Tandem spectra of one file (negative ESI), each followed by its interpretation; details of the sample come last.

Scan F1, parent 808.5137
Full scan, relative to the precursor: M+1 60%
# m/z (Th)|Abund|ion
78.957|513|
96.968|75|
113.911|14|
134.984|20|
152.995|872|C3H6O5P-
246.194|18|
255.233|37|
281.248|351|C18H33O2-
283.264|999|C18H35O2-
301.218|119|
303.233|91|C20H31O2-
390.078|19|
417.242|75|C28H33O3-
419.256|144|C21H40O6P-
435.252|28|
437.211|32|
437.267|71|
526.040|18|
721.481|24|
772.133|18|
Annotation?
Lipid PS 38:5 (C44H76NO10P, [M-H]-); chains and positions are not fixed. (p = 0.97). It comes off at 179 s. CE 32.5.

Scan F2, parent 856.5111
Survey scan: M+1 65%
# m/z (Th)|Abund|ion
59.936|213|
73.033|227|
78.957|473|
83.046|188|
103.868|207|
152.995|903|
283.264|999|C18H35O2-
419.258|266|C28H35O3-
441.097|235|
449.303|245|
681.601|254|
Best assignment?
Lipid PS 40:6 (C46H78NO10P, [M+Na-2H]-); chains and positions are not fixed. This ion alone may not settle the call. (p = 0.90). It comes off at 181 s. CE 32.5.

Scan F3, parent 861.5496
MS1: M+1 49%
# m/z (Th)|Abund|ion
78.957|384|
96.963|20|
96.968|115|
152.995|347|C3H6O5P-
223.001|141|C6H8O7P-
240.987|32|
241.012|632|C6H10O8P-
259.022|63|C6H12O9P-
279.233|988|C18H31O2-
281.248|188|C18H33O2-
283.264|999|C18H35O2-
297.039|67|C16H9O6-
307.266|25|
309.281|23|
310.285|22|
315.050|23|
415.228|17|
419.257|128|C21H40O6P-
437.267|20|
581.310|85|
861.550|433|C45H82O13P- (precursor)
Identity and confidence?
Lipid: PI 18:0_18:2 (C45H83O13P, [M-H]-). Chain lengths come from the fragments; sn-positions and double-bond positions are open. It comes off at 180 s. CE 32.5.

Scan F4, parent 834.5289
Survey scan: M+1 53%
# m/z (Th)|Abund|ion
78.957|260|
96.968|42|
152.995|479|C3H6O5P-
171.005|17|
283.264|999|C18H35O2-
327.233|77|C22H31O2-
419.257|219|C28H35O3-
437.267|100|C21H42O7P-
463.225|21|
747.499|34|
Annotation?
Ion C46H77NO10P-, likely [M-H]- of C46H78NO10P; structure open. (p = 0.98). It comes off at 182 s. CE 32.5.

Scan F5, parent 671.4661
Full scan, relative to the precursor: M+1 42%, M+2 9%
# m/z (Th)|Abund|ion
78.957|301|
96.968|49|
152.995|486|C3H6O5P-
253.217|18|
255.233|999|C16H31O2-
279.233|331|C18H31O2-
391.226|115|
409.236|64|C19H38O7P-
415.228|18|
Identity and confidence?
Level 3: PA 16:0_18:2 | C37H69O8P | [M-H]-. It comes off at 179 s. CE 32.5.

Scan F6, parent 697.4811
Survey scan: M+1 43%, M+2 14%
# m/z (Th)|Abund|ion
73.893|18|
78.957|554|
87.075|23|
96.968|71|
133.153|23|
152.995|884|C3H6O5P-
222.020|26|
255.233|999|C16H31O2-
279.233|330|C18H31O2-
281.248|370|C18H33O2-
305.249|286|C20H33O2-
391.225|101|C19H36O6P-
409.235|58|C19H38O7P-
415.225|28|
439.836|25|
Best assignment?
Lipid: PA 36:3 (C39H71O8P, [M-H]-). It comes off at 182 s. CE 32.5.

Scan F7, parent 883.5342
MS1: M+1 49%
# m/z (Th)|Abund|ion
78.957|447|
96.968|141|
152.995|335|C3H6O5P-
223.001|188|C6H8O7P-
241.012|831|C6H10O8P-
255.232|278|C16H31O2-
259.021|64|C6H12O9P-
259.244|71|
281.249|999|C18H33O2-
295.319|47|
297.042|89|
301.684|53|
303.233|536|C20H31O2-
318.350|48|
329.249|113|C22H33O2-
347.955|50|
391.224|84|C19H36O6P-
417.242|161|C28H33O3-
579.296|132|
883.539|591|C47H80O13P- (precursor)
Annotation?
PI 18:1_20:4, C47H81O13P, [M-H]-; phosphatidylinositol by its class-specific fragments. It comes off at 174 s. CE 32.5.

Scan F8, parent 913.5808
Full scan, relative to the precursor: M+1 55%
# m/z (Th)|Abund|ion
78.957|302|
96.968|96|H2O4P-
152.995|184|C3H6O5P-
215.971|72|
227.117|67|
241.012|408|C6H10O8P-
283.264|999|C18H35O2-
331.264|516|C22H35O2-
419.257|107|C21H40O6P-
453.982|81|
527.046|59|
581.313|135|
599.321|82|
632.898|70|
831.112|74|
913.586|624|C49H86O13P- (precursor)
Which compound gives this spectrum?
[M-H]- of PI 18:0_22:4, C49H87O13P (rule-based lipid annotation). Chain lengths come from the fragments; sn-positions and double-bond positions are open. It comes off at 186 s. CE 32.5.

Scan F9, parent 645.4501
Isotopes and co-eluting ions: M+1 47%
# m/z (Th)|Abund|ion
78.957|362|
152.995|630|C3H6O5P-
210.238|87|
227.201|318|C14H27O2-
253.218|454|
255.233|999|C16H31O2-
281.248|108|C18H33O2-
391.224|146|C19H36O6P-
461.759|105|
Annotation?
phosphatidic acid; PA 16:0_16:1; C35H67O8P; [M-H]-. Double-bond positions are not determined. It comes off at 178 s. CE 32.5.

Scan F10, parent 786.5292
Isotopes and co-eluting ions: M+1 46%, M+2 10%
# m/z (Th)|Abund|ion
78.957|484|
96.968|76|
111.911|13|
152.995|830|C3H6O5P-
202.191|14|
208.940|17|
255.232|19|
279.233|319|C18H31O2-
281.248|999|C18H33O2-
283.264|899|C18H35O2-
307.265|33|
415.227|41|C28H31O3-
417.242|160|C28H33O3-
419.257|166|C21H40O6P-
435.254|65|
437.270|72|
541.021|16|
699.497|94|C39H72O8P- (loss of C3H5NO2)
741.975|17|
Which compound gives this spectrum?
Lipid: PS 18:1_18:1 (C42H78NO10P, [M-H]-). Chain lengths come from the fragments; sn-positions and double-bond positions are open. It comes off at 180 s. CE 32.5.

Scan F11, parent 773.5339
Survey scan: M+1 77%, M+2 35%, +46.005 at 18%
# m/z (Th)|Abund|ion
59.012|54|
69.097|28|
78.957|216|
97.027|29|
152.994|124|C3H6O5P-
168.042|234|C8H8O4-•
171.007|41|C3H8O6P-
178.884|57|
196.894|146|
243.093|30|
279.233|999|C18H31O2-
281.249|91|C18H33O2-
283.264|331|C18H35O2-
307.263|44|C20H35O2-
318.868|33|
471.305|36|
500.440|39|
699.548|119|
773.537|55|C42H78O10P- (precursor)
Annotation?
Lipid: PG 18:0_18:2 (C42H79O10P, [M-H]-). Double-bond positions are not determined. It comes off at 184 s. CE 32.5.

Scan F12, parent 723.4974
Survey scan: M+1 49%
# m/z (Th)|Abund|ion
78.958|633|
112.925|60|
152.995|929|C3H6O5P-
172.089|80|
226.998|71|
255.233|999|C16H31O2-
281.248|130|C18H33O2-
283.264|751|C18H35O2-
331.264|226|C22H35O2-
391.225|148|C19H36O6P-
What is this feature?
Lipid: PA 16:0_22:4 (C41H73O8P, [M-H]-). It comes off at 185 s. CE 32.5.

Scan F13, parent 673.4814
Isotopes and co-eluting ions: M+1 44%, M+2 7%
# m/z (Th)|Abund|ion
78.957|289|
96.968|37|
152.995|520|C3H6O5P-
255.233|999|C16H31O2-
281.248|328|C18H33O2-
281.280|13|
391.226|120|
409.236|62|C19H38O7P-
417.242|15|
435.251|13|
What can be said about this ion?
Fragments are those of a phosphatidic acid. Mass fits PA 16:0_18:1, C37H71O8P, as [M-H]-. It comes off at 184 s. CE 32.5.

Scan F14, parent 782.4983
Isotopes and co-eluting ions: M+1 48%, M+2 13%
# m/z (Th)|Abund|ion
62.984|11|
78.957|262|
96.968|45|
152.995|470|C3H6O5P-
167.107|18|
181.893|13|
255.233|999|C16H31O2-
303.233|169|
335.223|16|
391.226|249|C26H31O3-
409.237|90|C26H33O4-
439.228|26|
695.466|36|
What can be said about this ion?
Ion C42H73NO10P-, likely [M-H]- of C42H74NO10P; structure open. (p = 1.00). It comes off at 174 s. CE 32.5.

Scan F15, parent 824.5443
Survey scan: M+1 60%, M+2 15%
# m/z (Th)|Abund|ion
78.957|286|
96.968|30|
152.995|478|C3H6O5P-
267.164|10|
283.264|999|C18H35O2-
303.233|156|C20H31O2-
419.257|239|
437.269|83|C28H37O4-
439.227|18|
487.000|14|
596.305|12|
723.495|39|
Identity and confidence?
Lipid PS 39:4 (C45H80NO10P, [M-H]-); chains and positions are not fixed. (p = 0.97). It comes off at 182 s. CE 32.5.

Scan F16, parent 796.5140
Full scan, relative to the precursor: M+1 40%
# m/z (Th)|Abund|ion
78.957|284|
152.995|559|C3H6O5P-
212.206|30|
269.249|999|C17H33O2-
303.232|172|C20H31O2-
390.156|37|
405.241|282|C20H38O6P-
423.250|70|C20H40O7P-
439.223|33|
498.218|36|
607.399|38|
614.596|35|
709.485|43|
What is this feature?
Ion C43H75NO10P-, likely [M-H]- of C43H76NO10P; structure open. Class: Glycerophospholipids. (p = 0.99). It comes off at 178 s. CE 32.5.

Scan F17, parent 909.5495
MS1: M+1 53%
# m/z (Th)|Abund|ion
64.957|85|
78.957|388|
96.968|146|
152.995|196|C3H6O5P-
206.837|83|
223.001|188|C6H8O7P-
241.012|674|C6H10O8P-
283.265|999|
297.039|124|C16H9O6-
299.297|97|
327.233|239|C22H31O2-
339.882|98|
419.255|189|C21H40O6P-
419.760|109|
434.326|107|
444.279|91|
510.059|103|
581.306|188|
670.574|120|
909.555|686|C49H82O13P- (precursor)
Which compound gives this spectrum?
Level 3: C49H83O13P | [M-H]- | PI 40:6 or isomer. Sum composition; the individual chains are not resolved. It comes off at 180 s. CE 32.5.

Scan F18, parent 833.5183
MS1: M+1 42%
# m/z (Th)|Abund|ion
59.012|19|
78.957|500|
96.968|114|
134.984|27|
152.995|590|C3H6O5P-
223.001|124|C6H8O7P-
241.012|587|C6H10O8P-
253.217|17|
255.233|999|C16H31O2-
256.235|31|
259.022|53|C6H12O9P-
279.233|951|C18H31O2-
281.248|290|C18H33O2-
282.252|130|
283.242|26|
284.243|15|
295.228|84|C18H31O3-
296.231|44|
297.036|65|
305.249|53|C20H33O2-
306.252|46|
315.050|24|
327.233|40|
328.236|45|
391.226|158|C26H31O3-
415.224|32|
417.239|28|
418.241|22|
463.225|28|
464.231|33|
482.238|18|
486.146|16|
553.277|106|C25H46O11P-
577.274|22|
746.485|26|
833.520|431|C43H78O13P- (precursor)
Best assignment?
[M-H]- of PI 16:0_18:2, C43H79O13P (rule-based lipid annotation). It comes off at 173 s. CE 32.5.

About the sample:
Sample origin: Homo sapiens
Acquired on: Thermo Q Exactive Orbitrap
Preparation in this study: 10 uL whole blood extracted with 90 uL cold methanol, vortexed, centrifuged. Reversed-phase C18 (Kinetex), Q Exactive Orbitrap, positive and negative modes, full MS 125-1500 m/z, top 10 data-dependent MS2.
Extract: methanol
Clinical group: maple syrup urine disease
Method: reversed-phase C18, negative mode
Material: whole blood
Sample metadata: sample source: Whole blood
Title: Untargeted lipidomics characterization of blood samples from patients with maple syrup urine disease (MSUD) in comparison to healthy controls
